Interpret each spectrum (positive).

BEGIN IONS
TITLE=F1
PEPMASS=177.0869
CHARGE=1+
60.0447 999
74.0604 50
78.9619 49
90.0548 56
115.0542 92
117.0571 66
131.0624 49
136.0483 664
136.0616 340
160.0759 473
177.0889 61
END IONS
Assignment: Composition C6H13N2O4+; not identified further. Class: Carboxylic acids and derivatives. It comes off at 746 s. Collision energy 53.

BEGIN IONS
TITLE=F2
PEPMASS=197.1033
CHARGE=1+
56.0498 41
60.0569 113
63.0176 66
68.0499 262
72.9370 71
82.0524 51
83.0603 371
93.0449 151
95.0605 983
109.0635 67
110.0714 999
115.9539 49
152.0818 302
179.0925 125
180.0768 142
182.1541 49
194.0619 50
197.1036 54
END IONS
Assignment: Likely formula C8H12N4O2 ([M+H]+, ion C8H13N4O2+). Class: Carboxylic acids and derivatives. It comes off at 907 s. Collision energy 53.
Chance of each structure for C8H12N4O2 [M+H]+: 2-acetamido-3-(1H-imidazol-5-yl)propanamide, CC(=O)NC(Cc1cnc[nH]1)C(N)=O (0.43) | N-acetyl-2-amino-3-(1H-imidazol-5-yl)propanamide, CC(=O)NC(=O)C(N)Cc1cnc[nH]1 (0.32) | none of these (0.25)

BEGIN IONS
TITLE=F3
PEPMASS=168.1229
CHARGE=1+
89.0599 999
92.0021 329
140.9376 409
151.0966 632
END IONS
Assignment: Composition C6H18NO4+; not identified further. It comes off at 1290 s. Collision energy 53.
Chance of each structure for C6H14O4 [M+NH4]+: Triethylene glycol, OCCOCCOCCO (0.41) | none of these (0.59)

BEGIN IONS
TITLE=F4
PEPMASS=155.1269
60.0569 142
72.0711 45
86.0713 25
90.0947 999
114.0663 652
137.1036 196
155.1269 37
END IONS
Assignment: Unassigned. It comes off at 1012 s. Collision energy 53.

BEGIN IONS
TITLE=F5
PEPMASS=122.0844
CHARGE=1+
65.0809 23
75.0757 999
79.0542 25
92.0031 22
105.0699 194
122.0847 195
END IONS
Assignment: No confident match or formula. It comes off at 833 s. Collision energy 53.

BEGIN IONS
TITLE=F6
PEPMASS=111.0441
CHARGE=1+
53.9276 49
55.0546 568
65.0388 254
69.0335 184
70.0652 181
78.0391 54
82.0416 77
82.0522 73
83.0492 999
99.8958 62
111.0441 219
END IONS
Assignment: Main product ions: 83.0492 C5H7O+, 69.0335 C4H5O+, 65.0388 C5H5+, 55.0546 C4H7+. C6H7O2+ fits the precursor and fragments; [M+H]+ of C6H6O2. Structure not assigned. It comes off at 663 s. Collision energy 53.

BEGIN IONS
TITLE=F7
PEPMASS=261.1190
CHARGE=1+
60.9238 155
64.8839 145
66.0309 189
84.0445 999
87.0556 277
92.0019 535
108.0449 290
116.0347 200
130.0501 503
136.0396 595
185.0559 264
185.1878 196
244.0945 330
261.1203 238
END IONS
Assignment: Likely formula C9H16N4O5 ([M+H]+, ion C9H17N4O5+). Class: Carboxylic acids and derivatives. It comes off at 830 s. Collision energy 53.
Chance of each structure for C9H16N4O5 [M+H]+: Asn-Gln, NC(=O)CCC(NC(=O)C(N)CC(N)=O)C(=O)O (0.53) | Glutaminyl-asparagine, NC(=O)CCC(N)C(=O)NC(CC(N)=O)C(=O)O (0.10) | none of these (0.37)

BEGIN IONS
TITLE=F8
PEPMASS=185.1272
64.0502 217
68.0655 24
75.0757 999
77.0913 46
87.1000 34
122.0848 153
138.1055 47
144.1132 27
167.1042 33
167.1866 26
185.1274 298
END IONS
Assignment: Unassigned. It comes off at 1006 s. Collision energy 53.

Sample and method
Instrument: Thermo Q Exactive Orbitrap
Preparation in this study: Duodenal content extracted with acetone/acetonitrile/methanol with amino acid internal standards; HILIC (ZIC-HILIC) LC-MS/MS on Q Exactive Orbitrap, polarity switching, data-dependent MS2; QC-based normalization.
Run type: pooled QC
Sample: material: Duodenum; sample source: Quality Control; treatment group: Quality Control; chromatography: HILIC; Merck SeQuant ZIC-HILIC (150 x 2.1 mm, 5 µm)
Data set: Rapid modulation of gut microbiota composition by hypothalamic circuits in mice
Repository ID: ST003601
